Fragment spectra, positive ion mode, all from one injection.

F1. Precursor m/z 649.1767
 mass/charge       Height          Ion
     69.0342           13     C4H5O+
     81.0336            6     C5H5O+
     82.9274            7
     85.0288            9    C4H5O2+
     97.0286            8    C5H5O2+
    109.0284           20    C6H5O2+
    116.9177            5
    127.0388           31    C6H7O3+
    133.1661            5
    133.1779            5
    145.0493            6    C6H9O4+
    169.1485            5
    188.7849            7
    213.0391           16    C9H9O6+
    231.0513            9   C9H11O7+
    239.0702          100  C15H11O3+
    263.0713           13  C17H11O3+
    271.7545            7
    279.0646           11  C17H11O4+
    281.0809           15  C17H13O4+
    293.0811            9  C18H13O4+
    305.0825            9  C19H13O4+
    335.3620           25
    341.0657           17  C18H13O7+
    347.0916           23  C21H15O5+
    365.1009           11  C21H17O6+
    424.2256            9
    487.1231           15 C24H23O11+
    517.3049            7
    529.1224            6
-> C30H33O16+; most likely C30H32O16 as [M+H]+. No structure assigned. Estimated probability 0.92. Observed at 282 s.

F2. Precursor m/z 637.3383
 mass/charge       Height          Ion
     86.0970            5    C5H12N+
    104.0532           31   C4H10NS+
    110.9201            3
    120.0812            6    C8H10N+
    130.9654            3
    149.0744           21 C5H13N2OS+
    232.1121            3
    233.1645           11 C14H21N2O+
    243.0802            9
    260.0785            5 C11H10N5O3+
    260.1061          100
    261.1594           12 C15H21N2O2+
    265.1542            7 C14H21N2O3+
    274.7671            3
    335.3361            7
    335.3777            8
    354.7572            3
    373.1902           34 C16H29N4O4S+
    378.2379            4
    492.4424            3
    520.2590            5 C25H38N5O5S+
-> C30H49N6O7S+; most likely C30H48N6O7S as [M+H]+. No structure assigned. Class: Carboxylic acids and derivatives. Estimated probability 0.98. Observed at 289 s.
Chance of each structure for C30H48N6O7S [M+H]+: CSCCC(N)C(=O)NC(CCC(N)=O)C(=O)NC(CC(C)C)C(=O)NC(Cc1ccccc1)C(=O)NC(C(=O)O)C(C)C (in silico), p=9% | CCC(C)C(NC(=O)C(CCC(N)=O)NC(=O)C(N)CCSC)C(=O)NC(Cc1ccccc1)C(=O)NC(C(=O)O)C(C)C (in silico), p=8% | not listed, p=83%

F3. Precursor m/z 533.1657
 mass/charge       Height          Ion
     76.9739            3
     85.0287            5    C4H5O2+
    127.0387            5    C6H7O3+
    145.0494            3
    196.0355            4
    225.0909            5  C15H13O2+
    267.1012           11  C17H15O3+
    285.1122          100  C17H17O4+
    285.1438            6
    309.1120            8  C19H17O4+
    327.1232            7  C19H19O5+
    333.1110           10  C21H17O4+
    335.3133            8
    335.3506            7
    351.1213           10  C21H19O5+
    371.1112            5  C20H19O7+
    375.1219            5  C23H19O5+
    443.3904            4
-> Ion formula probably C26H29O12+. Estimated probability 0.79. Observed at 324 s.

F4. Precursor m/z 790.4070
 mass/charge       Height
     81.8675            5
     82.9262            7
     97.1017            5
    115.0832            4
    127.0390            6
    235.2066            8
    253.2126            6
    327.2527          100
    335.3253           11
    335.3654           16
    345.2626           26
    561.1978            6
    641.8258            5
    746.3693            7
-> No confident match or formula. Observed at 310 s.

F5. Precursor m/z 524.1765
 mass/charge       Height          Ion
     85.0288            2
    163.0384            4
    163.0753            2
    165.0179            2
    285.0755           36  C16H13O5+
    303.0857           13  C16H15O6+
    309.0750            1
    327.0859           33  C18H15O6+
    345.0965          100  C18H17O7+
-> C24H30NO12+; most likely C24H26O12 as [M+NH4]+. No structure assigned. Estimated probability 0.99. Observed at 292 s.

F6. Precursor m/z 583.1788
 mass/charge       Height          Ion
    229.0472           13 C11H10NaO4+
    241.0467            6 C12H10NaO4+
    286.2119            2
    286.7406            2
    377.1211           25 C17H22NaO8+
    403.1003           13 C18H20NaO9+
    421.1251           22 C22H22NaO7+
    445.1131            3
    583.1786          100 C28H32NaO12+ precursor
-> C28H32NaO12+; most likely C28H32O12 as [M+Na]+. No structure assigned. Estimated probability 0.99. Observed at 339 s.

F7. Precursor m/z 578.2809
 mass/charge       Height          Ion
     57.9080            3
     61.8982            3
     82.9320            4
     85.0289            6    C4H5O2+
    110.8450            3
    112.8664            4
    119.0859            3
    121.1012            8     C9H13+
    125.0598           14    C7H9O2+
    133.1009            3
    153.9561            3
    173.1325           28    C13H17+
    175.1481           17    C13H19+
    189.0400            3
    201.1277            6   C14H17O+
    217.9779            3
    219.1378          100  C14H19O2+
    335.2484           11
    335.3569            5
    424.1509            3
    432.1323            3
    454.0340            4
    463.1492            3
    540.3569            3
    554.4735            3
-> C26H44NO13+; most likely C26H40O13 as [M+NH4]+. No structure assigned. Estimated probability 0.96. Observed at 266 s.

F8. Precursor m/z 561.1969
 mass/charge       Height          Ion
     54.0008            2
     61.0064            2
     85.0653            2
    136.0757            5
    149.0599            3
    165.0186            8    C8H5O4+
    171.1184            3
    177.0545           96   C10H9O3+
    181.0859            5  C10H13O3+
    190.1225            7
    207.0653           33  C11H11O4+
    219.0645            5  C12H11O4+
    236.1283            6
    259.7467            3
    292.6893            3
    297.0764            4
    357.1331            7  C20H21O6+
    378.2112            3
    399.1440          100  C22H23O7+
    399.1910           11
    485.8479            3
-> C28H33O12+; most likely C28H32O12 as [M+H]+. No structure assigned. Estimated probability 0.93. Observed at 289 s.

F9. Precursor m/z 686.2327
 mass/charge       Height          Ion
     82.9236            2
     91.0578            2
    125.0598           10    C7H9O2+
    133.9266            2
    149.0591           14    C9H9O2+
    151.0387           23    C8H7O3+
    177.0545          100   C10H9O3+
    221.0419            2
    239.0953            2
    299.0611            3
    327.0858           37  C18H15O6+
    335.3220            5
    335.3599            3
    335.3769            3
    345.0966           71  C18H17O7+
    361.0254            4
    372.1114            2
    383.2861            2
    424.1885            3
    431.0840            3
    485.4803            2
    558.3553            2
    595.2764            3
    653.6807            2
-> C30H40NO17+; most likely C30H36O17 as [M+NH4]+. No structure assigned. Estimated probability 0.91. Observed at 272 s.

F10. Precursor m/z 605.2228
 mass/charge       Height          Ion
     65.0850            1
    131.0864            1
    134.1517            1
    173.2127            1
    175.7863            1
    177.0546           34   C10H9O3+
    179.0345            3
    207.1017            1
    221.8777            1
    250.9958            1
    251.0916            3
    329.1030            2
    371.1124           13  C20H19O7+
    391.4261            1
    425.1606            3
    443.1700          100  C24H27O8+
-> C30H37O13+; most likely C30H36O13 as [M+H]+. No structure assigned. Estimated probability 0.71. Observed at 315 s.

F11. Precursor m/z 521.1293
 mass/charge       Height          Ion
     51.9538            4
     61.0787            4
     66.0687            4
     69.0341           10     C4H5O+
     82.9268            5
     86.0968            5
     94.0184            5
    109.0286            6    C6H5O2+
    113.0200            5
    253.0496           30   C15H9O4+
    255.0650          100  C15H11O4+
    283.0600            7  C16H11O5+
    335.2751           11
    335.3159           13
    357.0601           13  C18H13O8+
    363.0849            6  C21H15O6+
    395.4477            5
    424.2031            5
-> Ion formula C24H25O13+; adduct and structure open. Estimated probability 0.96. Observed at 292 s.

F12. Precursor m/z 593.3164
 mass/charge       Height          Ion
     69.0341           14     C4H5O+
     69.0705           13      C5H9+
     81.0339           14     C5H5O+
     81.0704           12      C6H9+
     83.0861           17     C6H11+
     85.0289           46    C4H5O2+
     87.0083            8    C3H3O3+
     95.0859           15     C7H11+
     97.0288           24    C5H5O2+
     97.1017           21     C7H13+
     99.0447           11    C5H7O2+
    105.0185           26    C3H5O4+
    109.0288           41    C6H5O2+
    109.1016            8     C8H13+
    111.1170            9     C8H15+
    121.1012           16     C9H13+
    127.0391           88    C6H7O3+
    133.1011            8    C10H13+
    135.1166           16    C10H15+
    145.0496           27    C6H9O4+
    147.0287            9    C5H7O5+
    151.1475            7    C11H19+
    153.1275            8   C10H17O+
    159.0279           15
    213.0394            8    C9H9O6+
    217.1951           36    C16H25+
    231.0498           24   C9H11O7+
    235.2052           49   C16H27O+
    253.2160           23  C16H29O2+
    271.2263            8  C16H31O3+
    291.2319            9  C19H31O2+
    305.0870            8  C12H17O9+
    309.2423           12  C19H33O3+
    327.2526          100  C19H35O4+
    345.2637           24  C19H37O5+
    593.3177           22 C28H49O13+ precursor
-> Ion formula C28H49O13+; adduct and structure open. Estimated probability 0.99. Observed at 328 s.

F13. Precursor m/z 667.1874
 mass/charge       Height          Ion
     55.0186            1
     57.0343            1
     69.0341            3
     73.0292            1
     81.0341            2
     85.0289           14    C4H5O2+
     87.0081            2
     97.0289            6    C5H5O2+
     99.0445            3
    105.0184            6    C3H5O4+
    109.0287            6    C6H5O2+
    127.0391           18    C6H7O3+
    145.0492            8    C6H9O4+
    147.0287            1
    150.9528            1
    159.0286            6    C6H7O5+
    231.0498            2
    239.0701            8  C15H11O3+
    248.9296            1
    255.0656            6  C15H11O4+
    256.0721            2
    257.0806          100  C15H13O4+
    269.0800            6  C16H13O4+
    310.8760            1
    335.3239            2
    335.3585            3
    335.4016            2
    383.1142            2
    388.7036            1
    401.1208            5
    419.1333           28  C21H23O9+
-> C30H35O17+; most likely C30H34O17 as [M+H]+. No structure assigned. Estimated probability 0.94. Observed at 281 s.

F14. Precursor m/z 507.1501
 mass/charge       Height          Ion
     85.0290            8    C4H5O2+
     97.0289            2
    116.9784            1
    145.0492            3
    163.0391            2
    164.0468            1
    165.0547           18    C9H9O3+
    167.8110            1
    177.0549            8   C10H9O3+
    181.0492            8    C9H9O4+
    199.1802            2
    267.0651           15  C16H11O4+
    268.0729            5
    281.0809            5  C17H13O4+
    285.0755          100  C16H13O5+
    303.0884            2
    309.0751           10  C18H13O5+
    327.0863           47  C18H15O6+
    330.2828            1
    345.0966           46  C18H17O7+
    391.4478            2
-> C24H27O12+; most likely C24H26O12 as [M+H]+. No structure assigned. Estimated probability 0.75. Observed at 262 s.
Chance of each structure for C24H26O12 [M+H]+: dihydroisocoumarin glucoside, CC(=O)c1c(CC2Cc3cc(O)cc(O)c3C(=O)O2)cc(O)cc1OC1OC(CO)C(O)C(O)C1O, p=8% | CC(=O)c1c(O)cc(O)cc1CC1Cc2cc(OC3OC(CO)C(O)C(O)C3O)cc(O)c2C(=O)O1, p=8% | not listed, p=84%

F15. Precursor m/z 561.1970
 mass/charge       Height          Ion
    139.0388            1
    149.0596            1
    165.0182            5    C8H5O4+
    175.0745            2
    177.0546           72   C10H9O3+
    179.0698            1
    181.0862            4
    207.0651           30  C11H11O4+
    219.0651            4
    297.0755            2
    303.0858            2
    315.0870            1
    339.1228            2
    357.1332            7  C20H21O6+
    381.1299            1
    399.1437          100  C22H23O7+
-> Ion formula C28H33O12+; adduct and structure open. Estimated probability 0.99. Observed at 339 s.

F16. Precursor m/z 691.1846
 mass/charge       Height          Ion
    146.8457            4
    184.1957            5
    241.7873            5
    285.1350            4  C14H21O6+
    335.3421           11
    335.4027            3
    347.0956            9 C12H20NaO10+
    367.0781           40 C18H16NaO7+
    391.3191            4
    542.8052            5
    549.3616            5
    691.1816          100 C30H36NaO17+ precursor
-> Ion formula C30H36NaO17+; adduct and structure open. Estimated probability 0.93. Observed at 270 s.

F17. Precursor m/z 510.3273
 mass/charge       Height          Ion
     59.0821            6
     73.0790            6
     82.9263            7
     85.0288            7    C4H5O2+
     89.8883            7
    109.0285           13    C6H5O2+
    119.0857            7     C9H11+
    123.9117            7
    127.0390            9    C6H7O3+
    145.0495           15    C6H9O4+
    149.1333           36    C11H17+
    177.1275            8   C12H17O+
    195.1378          100  C12H19O2+
    213.1489           57  C12H21O3+
    277.1812           16  C17H25O3+
    277.2160           61  C18H29O2+
    295.2262           28
    303.1598            9
    317.3395            7
    321.1691           18
    335.2583           26  C21H35O3+
    339.1800           85
    351.2163           13
    403.2474           10
    421.2575            9 C24H37O6+ (H11NO4 lost)
    424.1340           11
-> Ion formula C24H48NO10+; adduct and structure open. Estimated probability 0.94. Observed at 329 s.

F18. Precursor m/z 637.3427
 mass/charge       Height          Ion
     67.0549            9      C5H7+
     69.0341           11     C4H5O+
     81.0340            9     C5H5O+
     81.0704           18      C6H9+
     83.0860            5     C6H11+
     85.0289           36    C4H5O2+
     87.0081            7    C3H3O3+
     95.0859           23     C7H11+
     97.0289           11    C5H5O2+
     99.0444            8    C5H7O2+
    105.0185           12    C3H5O4+
    107.0859            5     C8H11+
    109.0287           31    C6H5O2+
    109.1015           18     C8H13+
    121.1012            9     C9H13+
    123.1170           13     C9H15+
    127.0391           51    C6H7O3+
    135.1170            8    C10H15+
    137.1324            9    C10H17+
    145.0495           11    C6H9O4+
    147.1165            6    C11H15+
    149.1324            5    C11H17+
    159.0286           10    C6H7O5+
    161.1323            6    C12H17+
    173.1169            5   C9H17O3+
    183.0652            5   C9H11O4+
    213.0399            6    C9H9O6+
    231.0499           13   C9H11O7+
    243.2108           11    C18H27+
    261.2213           32   C18H29O+
    279.2317          100  C18H31O2+
    297.2423           27  C18H33O3+
    353.2690           16  C21H37O4+
    371.2786           19  C21H39O5+
    389.2895           18  C21H41O6+
    637.3406           11 C30H53O14+ precursor
-> C30H53O14+; most likely C30H52O14 as [M+H]+. No structure assigned. Estimated probability 0.95. Observed at 316 s.

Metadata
Organism: Aloe vera
Instrument: Orbitrap Fusion
This injection: material: flower; setting: botanical garden, adult live plants
Dataset: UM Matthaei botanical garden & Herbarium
